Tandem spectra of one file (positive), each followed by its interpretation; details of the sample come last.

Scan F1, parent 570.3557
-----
88.0395		999 C3H6NO2+
184.0735		774 C5H15NO4P+
106.0499		595 C3H8NO3+
104.1070		565 C5H14NO+
98.9843		411 H4O4P+
385.2742		390 C25H37O3+
91.0543		270 C7H7+
93.0700		263 C7H9+
131.0856		243 C10H11+
79.0545		239 C6H7+
105.0700		220 C8H9+
81.0701		202 C6H9+
145.1013		187 C11H13+
119.0856		184 C9H11+
95.0856		171 C7H11+
107.0856		171 C8H11+
133.1012		169 C10H13+
117.0699		168 C9H9+
155.0105		168 C3H8O5P+
86.0966		166 C5H12N+
173.0210		152 C3H10O6P+
121.1012		126 C9H13+
159.1170		116 C12H15+
171.1168		116 C13H15+
157.1015		112 C12H13+
129.0699		106 C10H9+
143.0856		104 C11H11+
570.3530		103 C30H53NO7P+ (precursor)
147.1169		99 C11H15+
173.1326		91 C13H17+
185.1327		88 C14H17+
89.0598		87
109.1013		81 C8H13+
169.1012		80 C13H13+
125.0000		74 C2H6O4P+
135.1169		68 C10H15+
-----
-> [M+H]+ of LPC 22:5, C30H52NO7P (rule-based lipid annotation). Double-bond position and branching are not determined. Retention 10.0 min.

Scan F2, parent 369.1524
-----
369.1523		999 C16H26NaO8+ (precursor)
183.0630		249 C7H12NaO4+
201.1120		123 C10H17O4+
223.0944		112 C10H16NaO4+
169.0475		100 C6H10NaO4+
111.0442		95 C6H7O2+
187.0965		85 C9H15O4+
209.0788		70 C9H14NaO4+
337.1474		69
334.1729		58
352.1835		36
135.0807		32 C9H11O+
129.0546		31 C6H9O3+
288.1675		30
101.0599		29 C5H9O2+
83.0494		29 C5H7O+
107.0856		27 C8H11+
273.1487		27
97.0649		26 C6H9O+
119.0856		25 C9H11+
161.0960		25 C11H13O+
145.1012		25 C11H13+
245.1536		25
133.1012		24 C10H13+
333.1693		24
231.1379		24 C15H19O2+
123.0805		24 C8H11O+
105.0700		24 C8H9+
109.0650		23 C7H9O+
143.0704		23 C7H11O3+
95.0856		22 C7H11+
157.1011		22 C12H13+
121.0648		22 C8H9O+
149.0964		21 C10H13O+
109.1012		21 C8H13+
309.1514		21
-----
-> C16H26NaO8+; most likely C16H26O8 as [M+Na]+. No structure assigned. Retention 7.4 min.

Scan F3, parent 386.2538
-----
81.0701		999 C6H9+
131.0856		964 C10H11+
107.0856		948 C8H11+
93.0701		914 C7H9+
119.0856		913 C9H11+
95.0857		897 C7H11+
145.1015		885 C11H13+
133.1014		878 C10H13+
159.1172		767 C12H15+
91.0543		737 C7H7+
117.0699		736 C9H9+
157.1014		700 C12H13+
149.0964		685 C10H13O+
121.1014		668 C9H13+
337.2011		663 C19H29O5+
105.0702		660 C8H9+
143.0857		653 C11H11+
181.1225		611 C11H17O2+
171.1169		581 C13H15+
135.1171		562 C10H15+
79.0545		562 C6H7+
175.1485		552 C13H19+
109.1012		546 C8H13+
291.1957		538 C18H27O3+
301.2162		538
183.1172		520 C14H15+
319.1911		499 C19H27O4+
123.0806		498 C8H11O+
185.1327		493 C14H17+
135.0807		480 C9H11O+
161.0967		478 C11H13O+
165.0914		459 C10H13O2+
305.1475		459
203.1433		453 C14H19O+
121.0649		435 C8H9O+
173.1323		421 C13H17+
-----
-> Composition C20H36NO6+; not identified further. Retention 9.3 min.

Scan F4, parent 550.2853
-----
187.0967		999 C9H15O4+
387.2018		339 C19H31O8+
111.0442		334 C6H7O2+
129.0547		207 C6H9O3+
201.1122		205 C10H17O4+
101.0598		124 C5H9O2+
169.0863		108 C9H13O3+
147.0654		105 C6H11O4+
515.2488		94 C25H39O11+
83.0493		59 C5H7O+
183.1022		42 C10H15O3+
104.1070		32
95.0855		31
-----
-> C25H44NO12+; most likely C25H40O12 as [M+NH4]+. No structure assigned. Retention 8.4 min.

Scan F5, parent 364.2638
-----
364.2638		999 C25H34NO+ (precursor)
134.0965		145 C9H12N+
200.1436		114 C14H18N+
347.1858		91
329.1751		82
146.0964		47 C10H12N+
301.1801		43
347.1484		37
198.1275		36 C14H16N+
283.1691		35
107.0856		34 C8H11+
311.1642		31
329.1387		28
195.1018		26
214.1592		24 C15H20N+
301.1434		23
93.0700		23 C7H9+
105.0700		23 C8H9+
119.0857		22 C9H11+
135.0807		21 C9H11O+
183.1171		20 C14H15+
242.1541		20 C16H20NO+
287.1643		19
346.2528		19 C25H32N+
145.1012		17 C11H13+
215.1669		17 C15H21N+•
108.0809		17 C7H10N+
79.0544		17 C6H7+
269.1533		17
149.0963		17 C10H13O+
287.1277		16
81.0701		16 C6H9+
95.0493		16 C6H7O+
315.1599		16
133.1012		16 C10H13+
143.0862		15 C11H11+
-----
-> Composition C25H34NO+; not identified further. Retention 7.7 min.

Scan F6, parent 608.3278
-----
187.0967		999 C9H15O4+
111.0442		400 C6H7O2+
259.1545		357 C13H23O5+
373.1861		325 C18H29O8+
104.1071		324
184.0736		291 C9H12O4+•
129.0547		197 C6H9O3+
169.0864		143 C9H13O3+
101.0599		131 C5H9O2+
544.3035		122
387.2016		119 C19H31O8+
573.2941		91
445.2445		72 C22H37O9+
147.0655		70 C6H11O4+
201.1124		68 C10H17O4+
83.0494		68 C5H7O+
86.0966		61
144.0656		53
227.1268		45
190.0720		38
245.1382		34
95.0857		33
501.2343		30
-----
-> Composition C28H50NO13+; not identified further. Retention 8.7 min.

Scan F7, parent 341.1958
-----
165.0912		999 C10H13O2+
225.1124		979 C12H17O4+
207.1018		901 C12H15O3+
179.1068		388 C11H15O2+
183.0654		176 C9H11O4+
137.0962		149 C9H13O+
309.1703		132 C17H25O5+
221.1174		118 C13H17O3+
239.1273		111 C13H19O4+
151.0392		104 C8H7O3+
119.0857		100 C9H11+
109.1013		99 C8H13+
209.1535		94 C13H21O2+
291.1596		86 C17H23O4+
193.0860		85 C11H13O3+
263.1645		81 C16H23O3+
133.1013		64 C10H13+
161.0962		62 C11H13O+
189.0912		62
151.1119		60 C10H15O+
235.0964		60
295.1922		60
107.0857		57 C8H11+
211.0964		57 C11H15O4+
267.1226		51 C14H19O5+
169.0498		49 C8H9O4+
323.1866		47 C18H27O5+
213.1438		46
123.0805		45 C8H11O+
97.0651		43 C6H9O+
207.1378		37
149.0962		37
249.1477		37
135.0806		36
93.0699		34
81.0701		34
-----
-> Composition C18H29O6+; not identified further. Retention 9.3 min.

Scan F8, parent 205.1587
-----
205.1589		999 C14H21O+ (precursor)
131.0857		129 C10H11+
145.1013		125 C11H13+
117.0700		57 C9H9+
91.0543		43 C7H7+
173.0963		35
129.0700		34
163.1120		32 C11H15O+
135.0806		23 C9H11O+
149.0234		22
159.1171		19 C12H15+
155.0858		18
121.1013		18 C9H13+
147.1169		17 C11H15+
79.0544		17 C6H7+
187.1483		16 C14H19+
119.0856		15 C9H11+
121.0649		14 C8H9O+
107.0856		14 C8H11+
149.0963		13 C10H13O+
135.1169		13 C10H15+
95.0857		10 C7H11+
105.0700		10 C8H9+
97.0649		10 C6H9O+
162.1042		9
177.1277		9 C12H17O+
93.0700		8 C7H9+
85.0649		8 C5H9O+
111.0806		8 C7H11O+
109.1013		8 C8H13+
109.0651		8 C7H9O+
123.0805		7 C8H11O+
161.1324		7 C12H17+
145.0647		7
187.1117		6
83.0495		6 C5H7O+
-----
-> Composition C14H21O+; not identified further. Retention 9.8 min.

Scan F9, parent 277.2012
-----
171.1382		999 C10H19O2+
217.1228		126
199.1120		89
259.1696		76
157.1015		74
245.1170		72
259.1335		68
127.0755		65 C7H11O2+
231.1384		63
203.1071		56
133.1014		53 C10H13+
175.1118		52 C12H15O+
105.0702		47 C8H9+
145.1013		47 C11H13+
159.1169		46 C12H15+
143.0856		45 C11H11+
171.1176		45
161.0964		44 C11H13O+
109.0651		44 C7H9O+
185.0964		43
119.0857		43 C9H11+
121.1012		42 C9H13+
93.0700		40
107.0855		39
185.1324		39
81.0701		39
135.0808		39
217.1578		39
173.1327		38
189.1275		38
95.0857		37
199.1484		37
131.0857		36
109.1014		36
147.1168		35
123.0805		34
-----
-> C14H29O5+; most likely C14H28O5 as [M+H]+. No structure assigned. Retention 8.6 min.
Ranked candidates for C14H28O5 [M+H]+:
2-[2-(2-hydroxyethoxy)ethoxy]ethyl octanoate, CCCCCCCC(=O)OCCOCCOCCO (18%)
other (82%)

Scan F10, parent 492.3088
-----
184.0735		999 C5H15NO4P+
86.0966		111 C5H12N+
124.9999		56 C2H6O4P+
-----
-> Composition C24H47NO7P+; not identified further. Retention 9.2 min.

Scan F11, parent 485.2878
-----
313.2740		999 C19H37O3+
155.0105		124 C3H8O5P+
139.0156		103
95.0856		86
285.2427		74
98.9843		66
201.0347		56
449.2668		56 C22H42O7P+
85.1014		55
81.0701		50
109.1013		44 C8H13+
83.0857		41
-----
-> [M+H]+ of C22H45O9P. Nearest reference: LPG 16:0; the fit is partial. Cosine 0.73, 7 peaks. Retention 9.4 min.

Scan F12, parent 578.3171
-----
201.1123		999 C10H17O4+
111.0442		383 C6H7O2+
401.2173		295 C20H33O8+
143.0704		234 C7H11O3+
215.1280		219 C11H19O4+
161.0811		144 C7H13O4+
129.0547		122 C6H9O3+
115.0755		105 C6H11O2+
169.0863		59 C9H13O3+
83.0494		59 C5H7O+
183.1020		45 C10H15O3+
97.0649		36
-----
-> C27H48NO12+; most likely C27H44O12 as [M+NH4]+. No structure assigned. Retention 10.0 min.
Ranked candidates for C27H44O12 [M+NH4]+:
COC(=O)CCCCC(=O)OCCCCOC(=O)CCCCC(=O)OCCCCOC(=O)CCCCC(=O)O (in silico) (15%)
other (85%)

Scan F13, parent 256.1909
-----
224.1649		999 C13H22NO2+
206.1543		340 C13H20NO+
189.0912		134
161.0963		89 C11H13O+
133.1013		73 C10H13+
164.1071		72
179.1069		67 C11H15O2+
193.1226		66 C12H17O2+
119.0857		65 C9H11+
221.1178		54
207.1020		39
163.1121		34
-----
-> Composition C14H26NO3+; not identified further. Retention 7.9 min.

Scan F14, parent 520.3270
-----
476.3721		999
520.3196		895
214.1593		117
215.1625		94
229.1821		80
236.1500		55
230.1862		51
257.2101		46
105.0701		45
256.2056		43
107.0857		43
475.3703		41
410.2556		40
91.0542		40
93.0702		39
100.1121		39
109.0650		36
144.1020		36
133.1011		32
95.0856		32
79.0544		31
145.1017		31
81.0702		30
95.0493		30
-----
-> No annotation. Retention 8.2 min.

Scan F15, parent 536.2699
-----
187.0967		999 C9H15O4+
104.1071		282
373.1862		224 C18H29O8+
111.0442		185 C6H7O2+
129.0548		87 C6H9O3+
101.0599		75 C5H9O2+
169.0863		69 C9H13O3+
501.2337		61 C24H37O11+
132.1022		59
83.0493		39
-----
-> Composition C24H42NO12+; not identified further. Likely class: Carboxylic acids and derivatives. Retention 8.1 min.

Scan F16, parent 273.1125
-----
163.0392		999 C9H7O3+
81.0702		781 C6H9+
191.0341		776 C10H7O4+
147.0443		757 C9H7O2+
109.0650		579 C7H9O+
145.0286		206 C9H5O2+
119.0493		205 C8H7O+
273.1122		189 C16H17O4+ (precursor)
79.0545		155 C6H7+
107.0493		147 C7H7O+
157.0399		140
227.1069		126 C15H15O2+
228.1962		116
135.0442		106 C8H7O2+
209.0447		95
121.0649		84 C8H9O+
199.1120		81 C14H15O+
255.1009		80 C16H15O3+
209.0963		73 C15H13O+
91.0543		73 C7H7+
95.0857		68 C7H11+
213.0910		66 C14H13O2+
173.0236		62
185.0963		61 C13H13O+
159.0808		60 C11H11O+
175.1485		59
109.1014		57 C8H13+
171.1170		54 C13H15+
123.0805		52 C8H11O+
173.0966		52 C12H13O+
255.1375		51
157.1013		50 C12H13+
145.1013		49 C11H13+
213.1285		49
105.0700		44 C8H9+
217.1221		44 C14H17O2+
-----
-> Composition C16H17O4+; not identified further. Retention 7.9 min.

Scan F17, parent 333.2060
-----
111.0442		999 C6H7O2+
93.0700		400 C7H9+
107.0856		369 C8H11+
333.2098		358 C20H29O4+ (precursor)
105.0700		340 C8H9+
81.0701		326 C6H9+
119.0857		324 C9H11+
91.0543		293 C7H7+
131.0857		288 C10H11+
153.0912		280
95.0856		270 C7H11+
145.1013		267 C11H13+
79.0545		261 C6H7+
133.1013		251 C10H13+
109.1013		231 C8H13+
117.0699		231 C9H9+
149.0963		221 C10H13O+
121.1013		215 C9H13+
159.1170		204 C12H15+
99.0441		198
151.1120		193 C10H15O+
135.0805		186 C9H11O+
171.1169		184 C13H15+
315.1961		176
157.1013		174 C12H13+
97.0649		173 C6H9O+
173.1327		169 C13H17+
161.0963		169 C11H13O+
147.0805		165 C10H11O+
147.1169		160 C11H15+
123.1169		149 C9H15+
143.0857		147 C11H11+
83.0493		140 C5H7O+
107.0492		135 C7H7O+
203.1068		133
185.1327		130
-----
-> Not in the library, but it fragments like 7-ethenyl-1,4a,7-trimethyl-6-oxo-2,3,4,8,8a,9,10,10a-octahydrophenanthrene-1-carboxylic acid (C=CC1(C)CC2CCC3C(C)(C(=O)O)CCCC3(C)C2=CC1=O) offset by +15.9949 = +O. That gives C20H28O4 ([M+H]+). Reads as an extra oxygen (hydroxylated or oxidized form). The scaffold is a hypothesis. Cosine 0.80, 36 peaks. Retention 9.7 min.

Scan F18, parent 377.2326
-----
119.0856		999 C9H11+
91.0543		868 C7H7+
105.0700		711 C8H9+
161.1327		630
79.0545		448 C6H7+
95.0856		430 C7H11+
133.1013		388 C10H13+
81.0701		378 C6H9+
189.1275		342 C13H17O+
377.2307		313 C22H33O5+ (precursor)
101.0598		295 C5H9O2+
93.0700		290 C7H9+
129.0698		290 C10H9+
107.0856		259 C8H11+
147.1169		250 C11H15+
143.0856		248 C11H11+
145.1013		247 C11H13+
117.0700		245 C9H9+
131.0856		241 C10H11+
111.0806		238 C7H11O+
133.0649		217 C9H9O+
123.0804		206 C8H11O+
97.0650		199 C6H9O+
123.0441		195
159.0807		191 C11H11O+
129.0549		186
107.0492		173 C7H7O+
147.0805		173 C10H11O+
95.0492		171 C6H7O+
81.0337		168
109.0649		163 C7H9O+
109.0285		160
171.1171		137 C13H15+
125.0599		115
159.1170		110 C12H15+
219.1016		109
-----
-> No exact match. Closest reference: 7-hydroxy-1,4a-dimethyl-9-oxo-7-propan-2-yl-2,3,4,4b,5,6,10,10a-octahydrophenanthrene-1-carboxylic acid, CC(C)C1(O)C=C2C(=O)CC3C(C)(C(=O)O)CCCC3(C)C2CC1 ([M+H]+ 335.2217), shifted by +42.0106 (+C2H2O). That gives C22H32O5 ([M+H]+). The formula is firmer than the structure. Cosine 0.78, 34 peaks. Retention 10.4 min.

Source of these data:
Source given for the study: Ocean Environmental Samples
Mass spectrometer: Q Exactive
Study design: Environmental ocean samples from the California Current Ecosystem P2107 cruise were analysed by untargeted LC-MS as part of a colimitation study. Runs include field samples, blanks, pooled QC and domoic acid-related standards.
Method: Q Exactive
Title: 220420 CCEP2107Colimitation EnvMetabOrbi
